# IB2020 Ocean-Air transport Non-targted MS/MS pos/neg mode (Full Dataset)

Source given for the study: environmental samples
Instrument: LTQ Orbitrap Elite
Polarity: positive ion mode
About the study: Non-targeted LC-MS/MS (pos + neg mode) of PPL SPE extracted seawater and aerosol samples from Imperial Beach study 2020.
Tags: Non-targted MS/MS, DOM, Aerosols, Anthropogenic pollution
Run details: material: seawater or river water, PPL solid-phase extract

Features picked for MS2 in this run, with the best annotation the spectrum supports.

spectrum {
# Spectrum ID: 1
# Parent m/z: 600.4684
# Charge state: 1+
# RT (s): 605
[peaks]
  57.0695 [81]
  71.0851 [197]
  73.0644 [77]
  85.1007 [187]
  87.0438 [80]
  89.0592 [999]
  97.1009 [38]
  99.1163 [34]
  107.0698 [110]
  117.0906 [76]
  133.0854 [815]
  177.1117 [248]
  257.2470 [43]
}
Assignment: [M+NH4]+ of Polidocanol (C30H62O10); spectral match. O(CCOCCOCCOCCOCCO)CCOCCOCCOCCOCCCCCCCCCCCC The spectrum does not place double bonds or branches. Class: Organic oxygen compounds > Organooxygen compounds.
Peak assignments: m/z 257.2470 C16H33O2+ | m/z 177.1117 C8H17O4+ | m/z 133.0854 C6H13O3+ | m/z 117.0906 C6H13O2+ | m/z 89.0592 C4H9O2+ | m/z 85.1007 C6H13+ | m/z 73.0644 C4H9O+ | m/z 71.0851 C5H11+ | m/z 57.0695 C4H9+

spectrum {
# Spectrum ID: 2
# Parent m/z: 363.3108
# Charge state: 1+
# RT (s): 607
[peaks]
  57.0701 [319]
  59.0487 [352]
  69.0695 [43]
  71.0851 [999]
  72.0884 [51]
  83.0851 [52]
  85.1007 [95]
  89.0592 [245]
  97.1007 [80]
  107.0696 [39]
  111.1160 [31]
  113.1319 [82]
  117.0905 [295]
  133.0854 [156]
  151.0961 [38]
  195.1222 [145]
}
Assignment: Likely formula C20H42O5 ([M+H]+, ion C20H43O5+). Likely class: Organooxygen compounds. (p = 0.99).
Chance of each structure for C20H42O5 [M+H]+: CCCCC(CC)COCC(C)OCC(C)OCC(C)OCC(C)O: 0.17 | CCCCCCCCOCC(C)OCC(C)OCC(C)OCC(C)O: 0.14 | 3,6,9,12-Tetraoxatetracosan-1-ol, CCCCCCCCCCCCOCCOCCOCCOCCO: 0.07 | 2-[2-[2-(2-octoxypropoxy)propoxy]propoxy]propan-1-ol, CCCCCCCCOC(C)COC(C)COC(C)COC(C)CO: 0.04 | CCCCC(CC)COC(C)COC(C)COC(C)COC(C)CO: 0.03 | other: 0.55
Peak assignments: m/z 195.1222 C8H19O5+ (C12H24 lost) | m/z 117.0905 C6H13O2+ | m/z 113.1319 C8H17+ | m/z 97.1007 C7H13+ | m/z 85.1007 C6H13+ | m/z 83.0851 C6H11+ | m/z 71.0851 C5H11+ | m/z 69.0695 C5H9+ | m/z 59.0487 C3H7O+ | m/z 57.0701 C4H9+

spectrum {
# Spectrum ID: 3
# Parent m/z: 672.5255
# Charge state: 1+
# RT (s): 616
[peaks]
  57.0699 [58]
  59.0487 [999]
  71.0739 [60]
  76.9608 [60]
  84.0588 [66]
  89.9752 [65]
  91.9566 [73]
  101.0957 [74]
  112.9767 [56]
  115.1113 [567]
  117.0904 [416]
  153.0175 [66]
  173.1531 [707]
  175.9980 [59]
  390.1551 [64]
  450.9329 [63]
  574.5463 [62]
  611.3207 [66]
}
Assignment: Likely formula C34H70O11 ([M+NH4]+, ion C34H74NO11+). Likely class: Organooxygen compounds. (p = 0.94).
Chance of each structure for C34H70O11 [M+NH4]+: CCCCOC(C)COC(C)COC(C)COC(C)COC(C)COC(C)COC(C)COC(C)COC(C)COC(C)CO: 0.20 | CCCCOCC(C)OCC(C)OCC(C)OCC(C)OCC(C)OCC(C)OCC(C)OCC(C)OCC(C)OCC(C)O (in silico): 0.18 | other: 0.62
Peak assignments: m/z 173.1531 C10H21O2+ | m/z 153.0175 C7H5O4+ | m/z 117.0904 C6H13O2+ | m/z 115.1113 C7H15O+ | m/z 101.0957 C6H13O+ | m/z 59.0487 C3H7O+ | m/z 57.0699 C4H9+

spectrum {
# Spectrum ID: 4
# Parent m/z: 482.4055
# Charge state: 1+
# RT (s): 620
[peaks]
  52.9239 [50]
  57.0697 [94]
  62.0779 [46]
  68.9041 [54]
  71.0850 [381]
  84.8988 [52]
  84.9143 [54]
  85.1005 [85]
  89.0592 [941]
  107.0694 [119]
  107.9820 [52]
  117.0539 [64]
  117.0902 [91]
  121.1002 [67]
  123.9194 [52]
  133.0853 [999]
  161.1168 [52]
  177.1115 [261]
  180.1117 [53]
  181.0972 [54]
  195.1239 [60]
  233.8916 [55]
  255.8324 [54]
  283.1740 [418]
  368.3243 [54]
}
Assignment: Likely formula C25H52O7 ([M+NH4]+, ion C25H56NO7+). Likely class: Organooxygen compounds. (p = 0.95).
Chance of each structure for C25H52O7 [M+NH4]+: CCCCCCCCCCCCCOCCOCCOCCOCCOCCOCCO: 0.30 | CC(C)CCCCCCCCCCOCCOCCOCCOCCOCCOCCO: 0.11 | other: 0.59
Peak assignments: m/z 283.1740 C12H27O7+ (C13H29N lost) | m/z 161.1168 C8H17O3+ | m/z 121.1002 C9H13+ | m/z 117.0902 C6H13O2+ | m/z 117.0539 C5H9O3+ | m/z 107.0694 C4H11O3+ | m/z 85.1005 C6H13+ | m/z 71.0850 C5H11+ | m/z 57.0697 C4H9+

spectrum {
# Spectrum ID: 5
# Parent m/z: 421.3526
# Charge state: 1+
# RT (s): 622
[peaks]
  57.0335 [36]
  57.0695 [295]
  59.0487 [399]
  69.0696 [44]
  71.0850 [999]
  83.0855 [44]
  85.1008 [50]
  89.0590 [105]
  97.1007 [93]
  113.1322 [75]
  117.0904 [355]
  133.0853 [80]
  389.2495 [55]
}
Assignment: Likely formula C23H48O6 ([M+H]+, ion C23H49O6+). Likely class: Organooxygen compounds. (p = 0.97).
Chance of each structure for C23H48O6 [M+H]+: CCCCCCCCOCC(C)OCC(C)OCC(C)OCC(C)OCC(C)O (in silico): 0.08 | CCCCCCCCOC(C)COC(C)COC(C)COC(C)COC(C)CO: 0.06 | CCCCC(CC)COCC(C)OCC(C)OCC(C)OCC(C)OCC(C)O (in silico): 0.06 | CCCCC(CC)COC(C)COC(C)COC(C)COC(C)COC(C)CO: 0.03 | other: 0.77
Peak assignments: m/z 117.0904 C6H13O2+ | m/z 113.1322 C8H17+ | m/z 97.1007 C7H13+ | m/z 85.1008 C6H13+ | m/z 83.0855 C6H11+ | m/z 71.0850 C5H11+ | m/z 69.0696 C5H9+ | m/z 59.0487 C3H7O+ | m/z 57.0695 C4H9+

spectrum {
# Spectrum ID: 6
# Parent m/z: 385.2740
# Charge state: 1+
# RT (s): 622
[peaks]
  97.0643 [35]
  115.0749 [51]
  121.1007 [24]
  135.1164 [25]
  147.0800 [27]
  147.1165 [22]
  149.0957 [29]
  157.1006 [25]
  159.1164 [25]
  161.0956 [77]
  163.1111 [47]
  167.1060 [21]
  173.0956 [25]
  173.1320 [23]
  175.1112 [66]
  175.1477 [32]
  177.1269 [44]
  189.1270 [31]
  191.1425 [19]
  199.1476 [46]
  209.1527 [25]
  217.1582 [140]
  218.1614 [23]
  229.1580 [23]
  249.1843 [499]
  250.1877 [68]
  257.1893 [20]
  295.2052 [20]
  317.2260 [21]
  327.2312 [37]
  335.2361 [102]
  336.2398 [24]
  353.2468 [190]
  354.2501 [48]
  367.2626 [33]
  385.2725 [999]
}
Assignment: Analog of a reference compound (CC(CCC(=O)O)C1CCC2C3=CC=C4CC(=O)CCC4(C)C3CCC21C); mass difference +14.0157, +CH2. Formula C25H36O3, [M+H]+. Suggests one more CH2 (methylated form or homolog). Treat the relationship as a lead only.
Peak assignments: m/z 385.2725 precursor | m/z 367.2626 C25H35O2+ (H2O lost) | m/z 353.2468 C24H33O2+ (CH4O lost) | m/z 335.2361 C24H31O+ (CH6O2 lost) | m/z 327.2312 C22H31O2+ (C3H6O lost) | m/z 249.1843 C16H25O2+ (C9H12O lost) | m/z 229.1580 C16H21O+ (C9H16O2 lost) | m/z 217.1582 C15H21O+ (C10H16O2 lost) | m/z 209.1527 C13H21O2+ (C12H16O lost) | m/z 199.1476 C15H19+ (C10H18O3 lost) | m/z 191.1425 C13H19O+ (C12H18O2 lost) | m/z 189.1270 C13H17O+ (C12H20O2 lost) | m/z 177.1269 C12H17O+ | m/z 175.1477 C13H19+ | m/z 175.1112 C12H15O+ | m/z 173.1320 C13H17+ | m/z 173.0956 C12H13O+ | m/z 167.1060 C10H15O2+ | m/z 163.1111 C11H15O+ | m/z 161.0956 C11H13O+ | m/z 159.1164 C12H15+ | m/z 157.1006 C12H13+ | m/z 149.0957 C10H13O+ | m/z 147.1165 C11H15+ | m/z 147.0800 C10H11O+ | m/z 135.1164 C10H15+ | m/z 121.1007 C9H13+ | m/z 97.0643 C6H9O+

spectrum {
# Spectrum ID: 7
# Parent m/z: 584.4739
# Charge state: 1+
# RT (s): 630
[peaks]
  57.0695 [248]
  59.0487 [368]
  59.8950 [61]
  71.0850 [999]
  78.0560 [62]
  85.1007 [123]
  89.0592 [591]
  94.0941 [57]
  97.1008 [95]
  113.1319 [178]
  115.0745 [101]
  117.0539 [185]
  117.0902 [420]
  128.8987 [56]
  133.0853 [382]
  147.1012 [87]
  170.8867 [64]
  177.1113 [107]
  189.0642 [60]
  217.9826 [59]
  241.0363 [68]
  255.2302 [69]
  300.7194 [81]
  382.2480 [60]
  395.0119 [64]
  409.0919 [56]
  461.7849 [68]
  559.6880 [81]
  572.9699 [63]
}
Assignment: Likely formula C30H62O9 ([M+NH4]+, ion C30H66NO9+). Likely class: Organooxygen compounds. (p = 0.91).
Chance of each structure for C30H62O9 [M+NH4]+: CCCCCCCCOCC(C)OCC(C)OCC(C)OCC(C)OCC(C)OCC(C)OCCOCCO (in silico): 0.15 | other: 0.85
Peak assignments: m/z 255.2302 C16H31O2+ | m/z 177.1113 C8H17O4+ | m/z 147.1012 C7H15O3+ | m/z 133.0853 C6H13O3+ | m/z 117.0902 C6H13O2+ | m/z 117.0539 C5H9O3+ | m/z 115.0745 C6H11O2+ | m/z 113.1319 C8H17+ | m/z 97.1008 C7H13+ | m/z 89.0592 C4H9O2+ | m/z 85.1007 C6H13+ | m/z 71.0850 C5H11+ | m/z 59.0487 C3H7O+ | m/z 57.0695 C4H9+

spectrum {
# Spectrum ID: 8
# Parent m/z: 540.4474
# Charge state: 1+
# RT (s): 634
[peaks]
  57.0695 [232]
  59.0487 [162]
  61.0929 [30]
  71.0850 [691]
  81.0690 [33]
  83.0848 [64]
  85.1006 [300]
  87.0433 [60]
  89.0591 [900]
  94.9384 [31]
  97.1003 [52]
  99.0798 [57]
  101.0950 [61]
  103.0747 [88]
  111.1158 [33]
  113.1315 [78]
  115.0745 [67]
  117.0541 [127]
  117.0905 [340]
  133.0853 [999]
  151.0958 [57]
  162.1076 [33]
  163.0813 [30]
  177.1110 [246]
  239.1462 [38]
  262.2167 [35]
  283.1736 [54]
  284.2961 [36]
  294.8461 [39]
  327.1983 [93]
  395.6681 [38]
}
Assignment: Likely formula C28H58O8 ([M+NH4]+, ion C28H62NO8+). Likely class: Organooxygen compounds. (p = 0.97).
Chance of each structure for C28H58O8 [M+NH4]+: CCCCCCCCCCCCCCOCCOCCOCCOCCOCCOCCOCCO: 0.30 | CCCCCCCCCCCCOCC(C)OCC(C)OCCOCCOCCOCCOCCO: 0.17 | other: 0.53
Peak assignments: m/z 283.1736 C12H27O7+ | m/z 151.0958 C6H15O4+ | m/z 117.0905 C6H13O2+ | m/z 117.0541 C5H9O3+ | m/z 115.0745 C6H11O2+ | m/z 113.1315 C8H17+ | m/z 103.0747 C5H11O2+ | m/z 101.0950 C6H13O+ | m/z 99.0798 C6H11O+ | m/z 97.1003 C7H13+ | m/z 87.0433 C4H7O2+ | m/z 85.1006 C6H13+ | m/z 83.0848 C6H11+ | m/z 71.0850 C5H11+ | m/z 59.0487 C3H7O+ | m/z 57.0695 C4H9+

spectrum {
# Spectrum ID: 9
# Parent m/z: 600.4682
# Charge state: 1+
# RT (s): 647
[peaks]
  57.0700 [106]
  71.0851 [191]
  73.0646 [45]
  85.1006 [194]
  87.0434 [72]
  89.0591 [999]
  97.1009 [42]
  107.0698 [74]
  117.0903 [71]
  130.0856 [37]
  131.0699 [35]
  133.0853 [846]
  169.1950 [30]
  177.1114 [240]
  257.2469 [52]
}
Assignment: Neutral formula C30H62O10 ([M+NH4]+); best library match Polidocanol, SMILES C(COCCO)OCCOCCOCCOCCOCCOCCOCCOCCCCCCCCCCCC. The spectrum does not place double bonds or branches. Class: Organic oxygen compounds > Organooxygen compounds.
Peak assignments: m/z 257.2469 C16H33O2+ | m/z 177.1114 C8H17O4+ | m/z 169.1950 C12H25+ | m/z 133.0853 C6H13O3+ | m/z 131.0699 C6H11O3+ | m/z 117.0903 C6H13O2+ | m/z 107.0698 C4H11O3+ | m/z 97.1009 C7H13+ | m/z 89.0591 C4H9O2+ | m/z 87.0434 C4H7O2+ | m/z 85.1006 C6H13+ | m/z 73.0646 C4H9O+ | m/z 71.0851 C5H11+ | m/z 57.0700 C4H9+

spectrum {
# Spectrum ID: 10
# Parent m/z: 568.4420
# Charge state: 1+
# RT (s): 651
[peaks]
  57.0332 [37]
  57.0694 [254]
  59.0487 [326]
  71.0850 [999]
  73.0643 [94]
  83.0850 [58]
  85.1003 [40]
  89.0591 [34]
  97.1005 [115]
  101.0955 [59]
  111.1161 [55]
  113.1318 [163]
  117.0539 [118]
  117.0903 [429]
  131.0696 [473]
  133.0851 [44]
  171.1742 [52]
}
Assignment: Likely formula C29H58O9 ([M+NH4]+, ion C29H62NO9+). Likely class: Organooxygen compounds. (p = 0.98).
Peak assignments: m/z 171.1742 C11H23O+ | m/z 133.0851 C6H13O3+ | m/z 131.0696 C6H11O3+ | m/z 117.0903 C6H13O2+ | m/z 117.0539 C5H9O3+ | m/z 113.1318 C8H17+ | m/z 111.1161 C8H15+ | m/z 101.0955 C6H13O+ | m/z 97.1005 C7H13+ | m/z 85.1003 C6H13+ | m/z 83.0850 C6H11+ | m/z 73.0643 C4H9O+ | m/z 71.0850 C5H11+ | m/z 59.0487 C3H7O+ | m/z 57.0694 C4H9+

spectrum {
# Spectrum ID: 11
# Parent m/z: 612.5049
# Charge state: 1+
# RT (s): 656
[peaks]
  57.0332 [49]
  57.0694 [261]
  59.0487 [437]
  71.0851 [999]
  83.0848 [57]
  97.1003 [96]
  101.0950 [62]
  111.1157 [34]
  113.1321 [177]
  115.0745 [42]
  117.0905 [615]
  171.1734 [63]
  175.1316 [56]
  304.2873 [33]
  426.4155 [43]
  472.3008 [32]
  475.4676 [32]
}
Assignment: Likely formula C32H66O9 ([M+NH4]+, ion C32H70NO9+). Likely class: Organooxygen compounds. (p = 0.97).
Chance of each structure for C32H66O9 [M+NH4]+: CCCCCCCCOCC(C)OCC(C)OCC(C)OCC(C)OCC(C)OCC(C)OCC(C)OCC(C)O (in silico): 0.11 | CCCCC(CC)COCC(C)OCC(C)OCC(C)OCC(C)OCC(C)OCC(C)OCC(C)OCC(C)O (in silico): 0.05 | other: 0.84
Peak assignments: m/z 175.1316 C9H19O3+ | m/z 171.1734 C11H23O+ | m/z 117.0905 C6H13O2+ | m/z 115.0745 C6H11O2+ | m/z 113.1321 C8H17+ | m/z 101.0950 C6H13O+ | m/z 97.1003 C7H13+ | m/z 83.0848 C6H11+ | m/z 71.0851 C5H11+ | m/z 59.0487 C3H7O+ | m/z 57.0694 C4H9+ | m/z 57.0332 C3H5O+

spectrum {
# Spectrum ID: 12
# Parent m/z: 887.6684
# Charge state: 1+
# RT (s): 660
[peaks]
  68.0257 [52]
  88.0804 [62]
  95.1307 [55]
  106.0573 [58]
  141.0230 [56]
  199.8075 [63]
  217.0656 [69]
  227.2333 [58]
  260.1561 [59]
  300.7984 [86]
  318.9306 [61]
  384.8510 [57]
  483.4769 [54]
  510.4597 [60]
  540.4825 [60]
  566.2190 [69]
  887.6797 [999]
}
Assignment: Not annotated.

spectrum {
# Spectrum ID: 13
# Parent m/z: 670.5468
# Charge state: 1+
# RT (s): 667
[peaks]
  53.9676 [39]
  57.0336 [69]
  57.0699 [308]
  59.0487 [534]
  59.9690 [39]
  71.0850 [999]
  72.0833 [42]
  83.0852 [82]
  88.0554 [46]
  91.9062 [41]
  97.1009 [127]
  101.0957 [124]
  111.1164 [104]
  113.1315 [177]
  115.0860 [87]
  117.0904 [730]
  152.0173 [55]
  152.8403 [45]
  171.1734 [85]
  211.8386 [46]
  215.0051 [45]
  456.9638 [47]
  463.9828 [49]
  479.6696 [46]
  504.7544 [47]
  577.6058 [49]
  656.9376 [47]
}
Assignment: Likely formula C35H72O10 ([M+NH4]+, ion C35H76NO10+). Likely class: Organooxygen compounds. (p = 0.92).
Chance of each structure for C35H72O10 [M+NH4]+: CCCCCCCCOCC(C)OCC(C)OCC(C)OCC(C)OCC(C)OCC(C)OCC(C)OCC(C)OCC(C)O (in silico): 0.13 | other: 0.87
Peak assignments: m/z 171.1734 C11H23O+ | m/z 152.0173 C3H6NO6+ | m/z 117.0904 C6H13O2+ | m/z 113.1315 C8H17+ | m/z 111.1164 C8H15+ | m/z 101.0957 C6H13O+ | m/z 97.1009 C7H13+ | m/z 83.0852 C6H11+ | m/z 71.0850 C5H11+ | m/z 59.0487 C3H7O+ | m/z 57.0699 C4H9+ | m/z 57.0336 C3H5O+

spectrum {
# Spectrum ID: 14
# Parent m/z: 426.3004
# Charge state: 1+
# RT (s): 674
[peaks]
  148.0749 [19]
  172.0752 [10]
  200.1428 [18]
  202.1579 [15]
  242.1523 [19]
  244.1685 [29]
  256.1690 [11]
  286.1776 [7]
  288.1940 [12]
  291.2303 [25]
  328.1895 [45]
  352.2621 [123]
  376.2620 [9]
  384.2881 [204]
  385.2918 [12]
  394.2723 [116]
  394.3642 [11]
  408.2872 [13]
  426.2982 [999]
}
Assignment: Likely formula C27H39NO3 ([M+H]+, ion C27H40NO3+). (p = 0.80).
Peak assignments: m/z 426.2982 precursor | m/z 408.2872 C27H38NO2+ (H2O lost) | m/z 394.2723 C26H36NO2+ (CH4O lost) | m/z 384.2881 C25H38NO2+ (C2H2O lost) | m/z 376.2620 C26H34NO+ (CH6O2 lost) | m/z 352.2621 C24H34NO+ (C3H6O2 lost) | m/z 328.1895 C20H26NO3+ (C7H14 lost) | m/z 291.2303 C19H31O2+ (C8H9NO lost) | m/z 288.1940 C18H26NO2+ (C9H14O lost) | m/z 256.1690 C17H22NO+ (C10H18O2 lost) | m/z 244.1685 C16H22NO+ (C11H18O2 lost) | m/z 242.1523 C16H20NO+ (C11H20O2 lost) | m/z 202.1579 C14H20N+ | m/z 200.1428 C14H18N+ | m/z 172.0752 C11H10NO+ | m/z 148.0749 C9H10NO+

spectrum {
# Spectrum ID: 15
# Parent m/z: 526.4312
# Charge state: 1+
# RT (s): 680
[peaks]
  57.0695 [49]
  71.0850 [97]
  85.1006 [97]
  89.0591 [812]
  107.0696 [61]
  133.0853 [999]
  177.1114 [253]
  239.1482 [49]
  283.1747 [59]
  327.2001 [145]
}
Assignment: Likely formula C27H56O8 ([M+NH4]+, ion C27H60NO8+). Likely class: Organooxygen compounds. (p = 0.98).
Chance of each structure for C27H56O8 [M+NH4]+: CCCCCCCCCCCCCOCCOCCOCCOCCOCCOCCOCCO: 0.19 | CCCCCCCCCCCC(C)OCCOCCOCCOCCOCCOCCOCCO (in silico): 0.10 | other: 0.71
Peak assignments: m/z 327.2001 C14H31O8+ (C13H29N lost) | m/z 283.1747 C12H27O7+ | m/z 239.1482 C10H23O6+ | m/z 107.0696 C4H11O3+ | m/z 85.1006 C6H13+ | m/z 71.0850 C5H11+ | m/z 57.0695 C4H9+

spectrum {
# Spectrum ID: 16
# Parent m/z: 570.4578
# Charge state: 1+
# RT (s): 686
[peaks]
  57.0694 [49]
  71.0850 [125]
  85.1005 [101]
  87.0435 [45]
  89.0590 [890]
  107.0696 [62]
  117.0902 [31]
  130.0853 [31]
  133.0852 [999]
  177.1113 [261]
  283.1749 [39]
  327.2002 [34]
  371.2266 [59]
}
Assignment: Likely formula C29H60O9 ([M+NH4]+, ion C29H64NO9+). Likely class: Organooxygen compounds. (p = 0.94).
Chance of each structure for C29H60O9 [M+NH4]+: CCCCCCCCCCCC(C)OCCOCCOCCOCCOCCOCCOCCOCCO: 0.26 | CCCCCCCCCCCCCOCCOCCOCCOCCOCCOCCOCCOCCO: 0.14 | CCCCCCCCCCC(CC)OCCOCCOCCOCCOCCOCCOCCOCCO (in silico): 0.04 | CCCCCCC(CCCCCC)OCCOCCOCCOCCOCCOCCOCCOCCO (in silico): 0.03 | other: 0.53
Peak assignments: m/z 371.2266 C16H35O9+ (C13H29N lost) | m/z 177.1113 C8H17O4+ | m/z 133.0852 C6H13O3+ | m/z 107.0696 C4H11O3+ | m/z 89.0590 C4H9O2+ | m/z 87.0435 C4H7O2+ | m/z 85.1005 C6H13+ | m/z 71.0850 C5H11+ | m/z 57.0694 C4H9+

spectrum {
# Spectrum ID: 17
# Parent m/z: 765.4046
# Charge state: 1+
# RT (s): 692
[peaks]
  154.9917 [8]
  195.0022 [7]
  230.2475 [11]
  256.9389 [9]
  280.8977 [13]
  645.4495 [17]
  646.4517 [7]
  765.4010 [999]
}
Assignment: Unknown.

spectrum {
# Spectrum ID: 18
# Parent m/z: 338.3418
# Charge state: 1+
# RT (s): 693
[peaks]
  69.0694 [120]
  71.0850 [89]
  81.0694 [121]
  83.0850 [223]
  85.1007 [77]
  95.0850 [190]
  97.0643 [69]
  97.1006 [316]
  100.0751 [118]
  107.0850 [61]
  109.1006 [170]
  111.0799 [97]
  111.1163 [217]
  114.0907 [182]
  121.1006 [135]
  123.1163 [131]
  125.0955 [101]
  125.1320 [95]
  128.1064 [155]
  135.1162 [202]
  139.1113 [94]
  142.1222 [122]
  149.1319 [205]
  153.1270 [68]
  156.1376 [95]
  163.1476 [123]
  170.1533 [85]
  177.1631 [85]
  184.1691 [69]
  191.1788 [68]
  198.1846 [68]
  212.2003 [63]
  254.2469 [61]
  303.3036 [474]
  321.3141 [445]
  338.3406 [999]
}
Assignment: FA 22:1 amide, C22H43NO, [M+H]+ (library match). Class: fatty acid amide.
Peak assignments: m/z 338.3406 precursor | m/z 321.3141 C22H41O+ (NH3 lost) | m/z 303.3036 C22H39+ (H2O + NH3 lost) | m/z 254.2469 C16H32NO+ (C6H12 lost) | m/z 212.2003 C13H26NO+ (C9H18 lost) | m/z 198.1846 C12H24NO+ (C10H20 lost) | m/z 184.1691 C11H22NO+ (C11H22 lost) | m/z 177.1631 C13H21+ (C9H23NO lost) | m/z 170.1533 C10H20NO+ (C12H24 lost) | m/z 163.1476 C12H19+ (C10H25NO lost) | m/z 156.1376 C9H18NO+ (C13H26 lost) | m/z 153.1270 C10H17O+ (C12H27N lost) | m/z 149.1319 C11H17+ (C11H27NO lost) | m/z 142.1222 C8H16NO+ (C14H28 lost) | m/z 139.1113 C9H15O+ (C13H29N lost) | m/z 135.1162 C10H15+ | m/z 128.1064 C7H14NO+ | m/z 125.1320 C9H17+ | m/z 125.0955 C8H13O+ | m/z 123.1163 C9H15+ | m/z 121.1006 C9H13+ | m/z 114.0907 C6H12NO+ | m/z 111.1163 C8H15+ | m/z 111.0799 C7H11O+ | m/z 109.1006 C8H13+ | m/z 107.0850 C8H11+ | m/z 100.0751 C5H10NO+ | m/z 97.1006 C7H13+ | m/z 97.0643 C6H9O+ | m/z 95.0850 C7H11+ | m/z 85.1007 C6H13+ | m/z 83.0850 C6H11+ | m/z 81.0694 C6H9+
